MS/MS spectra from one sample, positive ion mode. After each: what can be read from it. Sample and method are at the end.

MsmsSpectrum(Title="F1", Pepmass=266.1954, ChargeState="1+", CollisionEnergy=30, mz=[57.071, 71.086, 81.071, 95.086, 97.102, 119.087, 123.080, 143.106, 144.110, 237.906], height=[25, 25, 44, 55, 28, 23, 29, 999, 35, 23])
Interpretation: Ion formula C12H28NO5+; adduct and structure open. Another ion of the same compound would help confirm this. Observed at 11.8 min.
Fragment ions: 81.071 C6H9+; 95.086 C7H11+; 143.106 C8H15O2+

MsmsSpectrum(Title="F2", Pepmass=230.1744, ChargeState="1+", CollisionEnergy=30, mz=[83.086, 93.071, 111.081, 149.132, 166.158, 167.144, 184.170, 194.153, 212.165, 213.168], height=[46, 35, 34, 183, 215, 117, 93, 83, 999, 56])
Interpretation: Ion C12H24NO3+, likely [M+H]+ of C12H23NO3; structure open. Observed at 11.8 min.
Possible structures for C12H23NO3 [M+H]+ (probability): 12-amino-12-oxododecanoic acid, NC(=O)CCCCCCCCCCC(=O)O (in silico): 0.21; none of these: 0.79
Fragment ions: 83.086 C6H11+; 149.132 C11H17+; 167.144 C11H19O+; 184.170 C11H22NO+; 212.165 C12H22NO2+

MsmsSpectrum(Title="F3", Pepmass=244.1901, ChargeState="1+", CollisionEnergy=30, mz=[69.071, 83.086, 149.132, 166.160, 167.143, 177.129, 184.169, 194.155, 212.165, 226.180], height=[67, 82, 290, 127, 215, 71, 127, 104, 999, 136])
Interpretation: Ion C13H26NO3+, likely [M+H]+ of C13H25NO3; structure open. Observed at 11.9 min.
Fragment ions: 69.071 C5H9+; 83.086 C6H11+; 166.160 C11H20N+; 167.143 C11H19O+; 177.129 C12H17O+; 184.169 C11H22NO+; 194.155 C12H20NO+; 212.165 C12H22NO2+; 226.180 C13H24NO2+

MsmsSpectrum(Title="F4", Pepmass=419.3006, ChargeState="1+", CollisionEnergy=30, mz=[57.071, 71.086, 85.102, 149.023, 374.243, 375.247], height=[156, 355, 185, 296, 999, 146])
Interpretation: Unassigned. Observed at 11.9 min.

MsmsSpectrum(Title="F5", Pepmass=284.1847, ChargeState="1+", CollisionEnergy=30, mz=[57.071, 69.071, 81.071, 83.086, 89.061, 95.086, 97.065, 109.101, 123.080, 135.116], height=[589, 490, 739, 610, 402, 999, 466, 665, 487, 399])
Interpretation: Ion C15H26NO4+, likely [M+NH4]+ of C15H22O4; structure open. Observed at 11.9 min.
Fragment ions: 57.071 C4H9+; 69.071 C5H9+; 81.071 C6H9+; 83.086 C6H11+; 95.086 C7H11+; 97.065 C6H9O+; 109.101 C8H13+; 123.080 C8H11O+

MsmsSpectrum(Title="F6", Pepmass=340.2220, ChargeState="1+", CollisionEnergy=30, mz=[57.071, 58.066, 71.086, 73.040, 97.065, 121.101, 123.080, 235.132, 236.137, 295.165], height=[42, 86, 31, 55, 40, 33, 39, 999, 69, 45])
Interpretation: Ion C17H30N3O4+; neutral C17H29N3O4, RDBE 5; structure open. Observed at 12.0 min.
Fragment ions: 57.071 C4H9+; 58.066 C3H8N+; 73.040 C2H5N2O+; 97.065 C6H9O+; 235.132 C12H17N3O2+•; 295.165 C15H23N2O4+

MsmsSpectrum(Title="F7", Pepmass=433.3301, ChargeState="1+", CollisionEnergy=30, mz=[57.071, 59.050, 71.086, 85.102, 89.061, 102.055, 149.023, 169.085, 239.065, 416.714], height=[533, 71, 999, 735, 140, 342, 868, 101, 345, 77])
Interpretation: Ion formula C27H45O4+; adduct and structure open. Observed at 12.0 min.
Fragment ions: 57.071 C4H9+; 59.050 C3H7O+; 71.086 C5H11+; 85.102 C6H13+; 149.023 C8H5O3+

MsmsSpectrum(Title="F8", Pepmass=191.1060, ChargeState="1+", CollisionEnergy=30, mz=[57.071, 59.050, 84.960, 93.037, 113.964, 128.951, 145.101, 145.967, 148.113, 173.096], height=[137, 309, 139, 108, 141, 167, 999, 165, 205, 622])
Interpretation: Ion formula C12H15O2+; adduct and structure open. Observed at 12.0 min.
Possible structures for C12H14O2 [M+H]+ (probability): Butylphthalide, CCCCC1OC(=O)c2ccccc21: 0.26; 3,4,4-trimethyl-3H-isochromen-1-one, CC1OC(=O)c2ccccc2C1(C)C: 0.04; none of these: 0.70
Fragment ions: 57.071 C4H9+; 59.050 C3H7O+; 145.101 C11H13+; 173.096 C12H13O+

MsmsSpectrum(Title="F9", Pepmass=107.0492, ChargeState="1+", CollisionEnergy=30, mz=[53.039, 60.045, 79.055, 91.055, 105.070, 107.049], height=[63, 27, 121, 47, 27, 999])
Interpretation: Ion formula C7H7O+; adduct and structure open. Observed at 12.0 min.
Fragment ions: 53.039 C4H5+; 79.055 C6H7+; 107.049 C7H7O+ precursor

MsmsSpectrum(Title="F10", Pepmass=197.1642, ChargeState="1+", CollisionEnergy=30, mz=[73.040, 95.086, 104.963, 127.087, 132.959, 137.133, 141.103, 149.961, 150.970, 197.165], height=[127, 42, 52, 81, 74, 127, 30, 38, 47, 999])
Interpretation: Ion C11H21N2O+, likely [M+H]+ of C11H20N2O; structure open. Observed at 12.1 min.
Possible structures for C11H20N2O [M+H]+ (probability): CC(C)=CCCC(C)=CCNC(N)=O (in silico): 0.06; 7,7,9-trimethyl-1-oxa-3-azaspiro[4.5]dec-2-en-2-amine, CC1CC(C)(C)CC2(CN=C(N)O2)C1: 0.05; none of these: 0.89
Fragment ions: 73.040 C2H5N2O+; 95.086 C7H11+; 127.087 C6H11N2O+; 137.133 C10H17+; 141.103 C7H13N2O+; 197.165 C11H21N2O+ precursor

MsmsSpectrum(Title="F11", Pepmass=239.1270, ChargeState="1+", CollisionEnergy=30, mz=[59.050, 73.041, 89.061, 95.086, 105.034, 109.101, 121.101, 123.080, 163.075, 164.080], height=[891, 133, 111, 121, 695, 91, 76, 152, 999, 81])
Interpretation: Ion C13H19O4+, likely [M+H]+ of C13H18O4; structure open. Class: Benzene and substituted derivatives. Observed at 12.1 min.
Possible structures for C13H18O4 [M+H]+ (probability): 1-(2-hydroxypropoxy)propan-2-yl benzoate, CC(O)COCC(C)OC(=O)c1ccccc1: 0.10; none of these: 0.90
Fragment ions: 59.050 C3H7O+; 89.061 C4H9O2+; 95.086 C7H11+; 105.034 C7H5O+; 109.101 C8H13+; 121.101 C9H13+; 163.075 C10H11O2+

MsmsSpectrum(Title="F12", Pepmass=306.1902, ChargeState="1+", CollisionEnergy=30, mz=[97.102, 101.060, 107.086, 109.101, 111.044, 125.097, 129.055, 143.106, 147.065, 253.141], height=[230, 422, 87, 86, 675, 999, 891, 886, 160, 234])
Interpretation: Ion C14H28NO6+, likely [M+NH4]+ of C14H24O6; structure open. Observed at 12.1 min.
Possible structures for C14H24O6 [M+NH4]+ (probability): 2-butyl-2-ethyl-3,3-dihydroxy-1,4-dioxecane-5,10-dione, CCCCC1(CC)OC(=O)CCCCC(=O)OC1(O)O: 0.08; Mono(2-ethyl-5-carboxypentyl) adipate, CCC(CCCC(=O)O)COC(=O)CCCCC(=O)O: 0.07; 2-hydroxy-2-(5-hydroxyheptyl)-1,3-dioxonane-4,9-dione, CCC(O)CCCCC1(O)OC(=O)CCCCC(=O)O1: 0.05; 2-hydroxy-2-(7-hydroxyheptan-3-yl)-1,3-dioxonane-4,9-dione, CCC(CCCCO)C1(O)OC(=O)CCCCC(=O)O1: 0.05; O=C(O)CCCCCCCOC(=O)CCCCC(=O)O (in silico): 0.04; none of these: 0.71
Fragment ions: 97.102 C7H13+; 101.060 C5H9O2+; 107.086 C8H11+; 109.101 C8H13+; 111.044 C6H7O2+; 125.097 C8H13O+; 129.055 C6H9O3+; 147.065 C6H11O4+

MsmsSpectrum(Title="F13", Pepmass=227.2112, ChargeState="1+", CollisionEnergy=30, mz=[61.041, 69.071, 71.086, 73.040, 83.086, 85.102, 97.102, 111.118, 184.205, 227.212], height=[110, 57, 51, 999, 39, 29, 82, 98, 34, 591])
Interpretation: Ion C13H27N2O+, likely [M+H]+ of C13H26N2O; structure open. Observed at 12.1 min.
Fragment ions: 69.071 C5H9+; 71.086 C5H11+; 73.040 C2H5N2O+; 97.102 C7H13+; 111.118 C8H15+; 227.212 C13H27N2O+ precursor

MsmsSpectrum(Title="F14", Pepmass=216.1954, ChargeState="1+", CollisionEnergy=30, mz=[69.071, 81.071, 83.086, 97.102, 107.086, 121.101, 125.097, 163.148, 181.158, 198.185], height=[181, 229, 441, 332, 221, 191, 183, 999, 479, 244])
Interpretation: Ion formula C12H26NO2+; adduct and structure open. Class: Fatty Acyls. Observed at 12.2 min.
Fragment ions: 69.071 C5H9+; 81.071 C6H9+; 83.086 C6H11+; 97.102 C7H13+; 107.086 C8H11+; 121.101 C9H13+; 163.148 C12H19+; 181.158 C12H21O+

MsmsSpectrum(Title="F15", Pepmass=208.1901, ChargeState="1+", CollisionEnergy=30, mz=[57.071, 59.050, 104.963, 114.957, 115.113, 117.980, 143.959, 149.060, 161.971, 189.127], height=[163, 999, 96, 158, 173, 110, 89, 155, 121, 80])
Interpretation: Ion C10H26NO3+, likely [M+NH4]+ of C10H22O3; structure open. Observed at 12.2 min.
Possible structures for C10H22O3 [M+NH4]+ (probability): 1-(1-butoxypropan-2-yloxy)propan-2-ol, CCCCOCC(C)OCC(C)O: 0.16; none of these: 0.84
Fragment ions: 57.071 C4H9+; 59.050 C3H7O+; 115.113 C7H15O+

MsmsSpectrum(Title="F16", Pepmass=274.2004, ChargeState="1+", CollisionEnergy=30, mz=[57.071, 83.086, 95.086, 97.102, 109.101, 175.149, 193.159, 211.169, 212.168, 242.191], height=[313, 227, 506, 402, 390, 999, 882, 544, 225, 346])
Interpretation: Ion formula C14H28NO4+; adduct and structure open. Observed at 12.2 min.
Fragment ions: 57.071 C4H9+; 83.086 C6H11+; 95.086 C7H11+; 97.102 C7H13+; 109.101 C8H13+; 175.149 C13H19+; 193.159 C13H21O+

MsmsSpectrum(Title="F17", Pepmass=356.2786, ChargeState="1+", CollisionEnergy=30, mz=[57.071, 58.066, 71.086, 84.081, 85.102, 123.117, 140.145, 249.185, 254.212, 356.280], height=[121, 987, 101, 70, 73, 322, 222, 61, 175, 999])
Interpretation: Ion C20H38NO4+, likely [M+H]+ of C20H37NO4; structure open. Observed at 12.3 min.
Possible structures for C20H37NO4 [M+H]+ (probability): COC(=O)CCCCCCCCC(=O)OC1CC(C)(C)NC(C)(C)C1 (in silico): 0.11; CCC(C)(CC(C)(C)C(=O)OC)C(=O)OC1CC(C)(C)NC(C)(C)C1: 0.03; none of these: 0.86
Fragment ions: 57.071 C4H9+; 58.066 C3H8N+; 71.086 C5H11+; 84.081 C5H10N+; 85.102 C6H13+; 123.117 C9H15+; 140.145 C9H18N+; 254.212 C15H28NO2+; 356.280 C20H38NO4+ precursor

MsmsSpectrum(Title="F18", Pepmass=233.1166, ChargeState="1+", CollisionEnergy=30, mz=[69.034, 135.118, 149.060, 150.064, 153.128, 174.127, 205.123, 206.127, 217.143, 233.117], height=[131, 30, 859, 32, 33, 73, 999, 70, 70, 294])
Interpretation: Ion formula C14H17O3+; adduct and structure open. Observed at 12.3 min.
Fragment ions: 69.034 C4H5O+; 149.060 C9H9O2+; 205.123 C13H17O2+; 233.117 C14H17O3+ precursor

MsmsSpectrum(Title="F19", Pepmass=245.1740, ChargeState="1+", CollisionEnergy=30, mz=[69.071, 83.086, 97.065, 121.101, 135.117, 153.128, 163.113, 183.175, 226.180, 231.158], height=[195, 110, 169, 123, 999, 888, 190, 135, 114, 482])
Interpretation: Ion C13H25O4+, likely [M+H]+ of C13H24O4; structure open. Observed at 12.3 min.
Possible structures for C13H24O4 [M+H]+ (probability): Dimethyl undecanedioate, COC(=O)CCCCCCCCCC(=O)OC: 0.14; 12-methoxy-12-oxododecanoic acid, COC(=O)CCCCCCCCCCC(=O)O: 0.04; none of these: 0.82
Fragment ions: 69.071 C5H9+; 83.086 C6H11+; 97.065 C6H9O+; 121.101 C9H13+; 135.117 C10H15+; 153.128 C10H17O+; 163.113 C11H15O+; 183.175 C12H23O+

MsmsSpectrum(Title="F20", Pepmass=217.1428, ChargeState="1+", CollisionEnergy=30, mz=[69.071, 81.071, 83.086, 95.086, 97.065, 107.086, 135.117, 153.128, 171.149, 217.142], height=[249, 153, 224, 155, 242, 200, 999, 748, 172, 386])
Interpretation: Ion formula C11H21O4+; adduct and structure open. Observed at 12.3 min.
Fragment ions: 69.071 C5H9+; 81.071 C6H9+; 83.086 C6H11+; 95.086 C7H11+; 97.065 C6H9O+; 107.086 C8H11+; 135.117 C10H15+; 153.128 C10H17O+; 217.142 C11H21O4+ precursor

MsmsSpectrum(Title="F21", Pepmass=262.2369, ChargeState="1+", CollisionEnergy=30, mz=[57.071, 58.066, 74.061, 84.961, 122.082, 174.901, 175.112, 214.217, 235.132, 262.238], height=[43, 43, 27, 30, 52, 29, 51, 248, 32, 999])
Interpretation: Ion formula C14H32NO3+; adduct and structure open. Observed at 12.4 min.
Possible structures for C14H32NO3 [M]+ (probability): CCCCCCCCCC[N+](O)(CCO)CCO (in silico): 0.10; CCCCCCCCCC[N+](CO)(CO)CCO (in silico): 0.04; none of these: 0.86
Fragment ions: 57.071 C4H9+; 58.066 C3H8N+; 74.061 C3H8NO+; 122.082 C4H12NO3+; 214.217 C13H28NO+; 262.238 C14H32NO3+ precursor

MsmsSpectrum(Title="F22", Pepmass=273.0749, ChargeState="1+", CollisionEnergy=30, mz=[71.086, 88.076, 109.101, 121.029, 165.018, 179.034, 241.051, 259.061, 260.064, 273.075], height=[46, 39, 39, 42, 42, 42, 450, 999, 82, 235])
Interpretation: Ion C15H13O5+, likely [M+H]+ of C15H12O5; structure open. Observed at 12.5 min.
Possible structures for C15H12O5 [M+H]+ (probability): methyl 2-hydroxy-5-(2-hydroxybenzoyl)benzoate, COC(=O)c1cc(C(=O)c2ccccc2O)ccc1O: 0.18; none of these: 0.82
Fragment ions: 121.029 C7H5O2+; 165.018 C8H5O4+; 179.034 C9H7O4+; 241.051 C14H9O4+; 259.061 C14H11O5+; 273.075 C15H13O5+ precursor

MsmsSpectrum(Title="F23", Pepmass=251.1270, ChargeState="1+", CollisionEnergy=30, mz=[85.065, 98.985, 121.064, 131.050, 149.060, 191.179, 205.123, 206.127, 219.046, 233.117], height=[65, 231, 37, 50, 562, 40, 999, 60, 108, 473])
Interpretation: Ion C14H19O4+, likely [M+H]+ of C14H18O4; structure open. Observed at 12.5 min.
Possible structures for C14H18O4 [M+H]+ (probability): 5-(4-methoxy-3-methylphenyl)-3-methyl-5-oxopentanoic acid, COc1ccc(C(=O)CC(C)CC(=O)O)cc1C: 0.05; 5-(4-methoxy-2-methylphenyl)-3-methyl-5-oxopentanoic acid, COc1ccc(C(=O)CC(C)CC(=O)O)c(C)c1: 0.03; 5-(3-methoxy-4-methylphenyl)-3-methyl-5-oxopentanoic acid, COc1cc(C(=O)CC(C)CC(=O)O)ccc1C: 0.03; none of these: 0.89
Fragment ions: 85.065 C5H9O+; 131.050 C9H7O+; 149.060 C9H9O2+; 205.123 C13H17O2+; 233.117 C14H17O3+

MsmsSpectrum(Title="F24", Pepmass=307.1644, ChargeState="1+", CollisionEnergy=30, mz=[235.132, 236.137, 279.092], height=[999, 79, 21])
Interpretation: Not annotated. Observed at 12.5 min.

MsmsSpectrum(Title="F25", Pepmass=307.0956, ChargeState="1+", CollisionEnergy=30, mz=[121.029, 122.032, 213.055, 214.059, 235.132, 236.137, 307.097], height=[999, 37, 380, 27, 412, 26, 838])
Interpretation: Ion C19H15O4+, likely [M+H]+ of C19H14O4; structure open. Observed at 12.6 min.
Possible structures for C19H14O4 [M+H]+ (probability): O=C(c1ccc(O)cc1)c1ccc(O)cc1-c1ccc(O)cc1: 0.11; [4-(4-hydroxyphenoxy)phenyl]-(4-hydroxyphenyl)methanone, O=C(c1ccc(O)cc1)c1ccc(Oc2ccc(O)cc2)cc1: 0.04; O=C(c1ccc(O)cc1)c1ccc(O)c(-c2ccc(O)cc2)c1: 0.03; none of these: 0.82
Fragment ions: 121.029 C7H5O2+; 213.055 C13H9O3+; 307.097 C19H15O4+ precursor

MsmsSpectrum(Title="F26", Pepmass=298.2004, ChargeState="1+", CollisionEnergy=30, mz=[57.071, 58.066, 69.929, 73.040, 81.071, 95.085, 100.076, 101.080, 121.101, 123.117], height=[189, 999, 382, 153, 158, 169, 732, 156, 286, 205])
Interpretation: Ion formula C16H28NO4+; adduct and structure open. Observed at 12.6 min.
Fragment ions: 57.071 C4H9+; 81.071 C6H9+; 95.085 C7H11+; 121.101 C9H13+; 123.117 C9H15+

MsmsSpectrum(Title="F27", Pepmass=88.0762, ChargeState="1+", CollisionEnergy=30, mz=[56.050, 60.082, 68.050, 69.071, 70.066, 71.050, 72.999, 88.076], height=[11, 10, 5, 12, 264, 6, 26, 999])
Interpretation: Unassigned. Observed at 12.6 min.

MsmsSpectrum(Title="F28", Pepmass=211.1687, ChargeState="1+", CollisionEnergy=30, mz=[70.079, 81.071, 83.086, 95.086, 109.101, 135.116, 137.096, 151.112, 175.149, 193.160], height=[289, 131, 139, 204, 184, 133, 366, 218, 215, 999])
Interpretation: Ion C13H23O2+, likely [M+H]+ of C13H22O2; structure open. Observed at 12.6 min.
Fragment ions: 81.071 C6H9+; 83.086 C6H11+; 95.086 C7H11+; 109.101 C8H13+; 137.096 C9H13O+; 151.112 C10H15O+; 175.149 C13H19+; 193.160 C13H21O+

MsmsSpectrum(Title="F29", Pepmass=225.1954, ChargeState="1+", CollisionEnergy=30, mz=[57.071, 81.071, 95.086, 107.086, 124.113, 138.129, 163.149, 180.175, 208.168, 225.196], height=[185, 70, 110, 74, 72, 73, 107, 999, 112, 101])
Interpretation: Ion C13H25N2O+, likely [M+H]+ of C13H24N2O; structure open. Observed at 12.7 min.
Fragment ions: 57.071 C4H9+; 81.071 C6H9+; 95.086 C7H11+; 107.086 C8H11+; 124.113 C8H14N+; 138.129 C9H16N+; 163.149 C12H19+; 180.175 C12H22N+; 225.196 C13H25N2O+ precursor

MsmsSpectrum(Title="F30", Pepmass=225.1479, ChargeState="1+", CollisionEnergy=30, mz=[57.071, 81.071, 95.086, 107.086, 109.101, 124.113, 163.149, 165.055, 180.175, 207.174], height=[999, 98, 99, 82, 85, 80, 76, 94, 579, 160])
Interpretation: Ion C13H21O3+, likely [M+H]+ of C13H20O3; structure open. Observed at 12.7 min.
Fragment ions: 57.071 C4H9+; 81.071 C6H9+; 95.086 C7H11+; 107.086 C8H11+; 109.101 C8H13+; 163.149 C12H19+

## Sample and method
Organism or sample type: Homo sapiens
MS platform: Agilent 6545 QTOF
This injection: genotype: KDM2B knockdown (shKDM2B); material: breast cancer cells; strain: MDA-MB-231; extract: 80% methanol; chromatography: Reversed phase; Agilent InfityLab Poroshell 120 SB-C18 (100 x 2.1mm, 2.7um)
Title: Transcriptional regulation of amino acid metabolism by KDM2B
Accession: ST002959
